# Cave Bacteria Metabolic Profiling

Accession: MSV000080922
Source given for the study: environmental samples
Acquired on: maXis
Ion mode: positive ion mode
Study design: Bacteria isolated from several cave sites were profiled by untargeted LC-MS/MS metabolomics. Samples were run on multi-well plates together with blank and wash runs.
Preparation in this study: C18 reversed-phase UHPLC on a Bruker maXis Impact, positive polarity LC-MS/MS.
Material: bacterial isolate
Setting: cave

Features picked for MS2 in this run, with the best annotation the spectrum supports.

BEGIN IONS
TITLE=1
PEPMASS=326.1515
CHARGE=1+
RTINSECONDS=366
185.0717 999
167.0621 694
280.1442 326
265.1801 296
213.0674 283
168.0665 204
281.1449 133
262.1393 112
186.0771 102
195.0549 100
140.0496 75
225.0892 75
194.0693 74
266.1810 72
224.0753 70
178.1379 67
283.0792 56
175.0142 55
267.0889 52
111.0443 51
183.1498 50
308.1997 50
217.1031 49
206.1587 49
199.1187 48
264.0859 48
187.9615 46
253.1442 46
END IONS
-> Ion C18H20N3O3+, likely [M+H]+ of C18H19N3O3; structure open. Estimated probability 0.92.
Annotated peaks: 111.0443 C6H7O2+; 140.0496 C10H6N+ loss of C8H14N2O3; 167.0621 C11H7N2+ loss of C7H13NO3; 185.0717 C11H9N2O+ loss of C7H11NO2; 195.0549 C12H7N2O+ loss of C6H13NO2; 213.0674 C12H9N2O2+ loss of C6H11NO; 217.1031 C17H13+ loss of CH7N3O3; 225.0892 C15H13O2+ loss of C3H7N3O; 280.1442 C17H18N3O+ loss of CH2O2
Possible structures for C18H19N3O3 [M+H]+ (probability): CC(C)CC(NC(=O)c1cc2c(cn1)[nH]c1ccccc12)C(=O)O (51%); CCC(C)C(NC(=O)c1cc2c(cn1)[nH]c1ccccc12)C(=O)O (7%); something else (42%)

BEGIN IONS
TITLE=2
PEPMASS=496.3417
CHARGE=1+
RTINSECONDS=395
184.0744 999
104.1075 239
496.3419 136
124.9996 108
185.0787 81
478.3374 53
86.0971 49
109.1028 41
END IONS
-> [M+H]+ of LPC 16:0, C24H50NO7P (rule-based lipid annotation).
Annotated peaks: 86.0971 C5H12N+; 104.1075 C5H14NO+; 109.1028 C8H13+; 124.9996 C2H6O4P+; 496.3419 C24H51NO7P+ (precursor)

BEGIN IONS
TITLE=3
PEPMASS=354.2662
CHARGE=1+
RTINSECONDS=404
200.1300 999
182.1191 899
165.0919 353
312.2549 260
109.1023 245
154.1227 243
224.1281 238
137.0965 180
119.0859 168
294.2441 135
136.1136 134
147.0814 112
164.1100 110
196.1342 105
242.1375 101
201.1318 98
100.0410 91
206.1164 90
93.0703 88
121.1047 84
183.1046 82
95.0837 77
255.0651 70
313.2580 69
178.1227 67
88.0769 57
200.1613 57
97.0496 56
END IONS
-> Ion formula C20H36NO4+; adduct and structure open. Estimated probability 1.00.
Annotated peaks: 88.0769 C4H10NO+; 93.0703 C7H9+; 95.0837 C7H11+; 100.0410 C4H6NO2+; 109.1023 C8H13+; 119.0859 C9H11+; 136.1136 C9H14N+; 137.0965 C9H13O+; 147.0814 C10H11O+; 154.1227 C9H16NO+; 165.0919 C10H13O2+ loss of C10H23NO2; 178.1227 C11H16NO+ loss of C9H20O3; 182.1191 C10H16NO2+ loss of C10H20O2; 196.1342 C11H18NO2+ loss of C9H18O2; 200.1300 C10H18NO3+ loss of C10H18O; 224.1281 C12H18NO3+ loss of C8H18O; 242.1375 C12H20NO4+ loss of C8H16; 294.2441 C18H32NO2+ loss of C2H4O2; 312.2549 C18H34NO3+ loss of C2H2O

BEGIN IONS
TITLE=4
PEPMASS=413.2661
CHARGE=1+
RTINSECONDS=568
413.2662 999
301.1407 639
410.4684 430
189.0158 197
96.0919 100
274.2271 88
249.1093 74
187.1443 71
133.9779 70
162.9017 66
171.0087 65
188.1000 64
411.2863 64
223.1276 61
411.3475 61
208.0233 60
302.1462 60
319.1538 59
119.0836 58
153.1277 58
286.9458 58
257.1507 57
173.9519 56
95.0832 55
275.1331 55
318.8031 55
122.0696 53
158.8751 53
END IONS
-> Ion formula C24H38NaO4+; adduct and structure open. Estimated probability 0.93.
Annotated peaks: 153.1277 C10H17O+; 189.0158 C8H6NaO4+; 249.1093 C12H18NaO4+ loss of C12H20; 257.1507 C15H22NaO2+ loss of C9H16O2; 301.1407 C16H22NaO4+ loss of C8H16; 413.2662 C24H38NaO4+ (precursor)
Possible structures for C24H38O4 [M+Na]+ (probability): Diisooctyl phthalate, CC(C)CCCCCOC(=O)c1ccccc1C(=O)OCCCCCC(C)C (18%); Dioctyl Phthalate, CCCCCCCCOC(=O)c1ccccc1C(=O)OCCCCCCCC (11%); CCCCCCC(C)OC(=O)c1ccccc1C(=O)OC(C)CCCCCC (4%); Di-n-2-propylpentylphthalate, CCCC(CCC)COC(=O)c1ccccc1C(=O)OCC(CCC)CCC (4%); something else (63%)
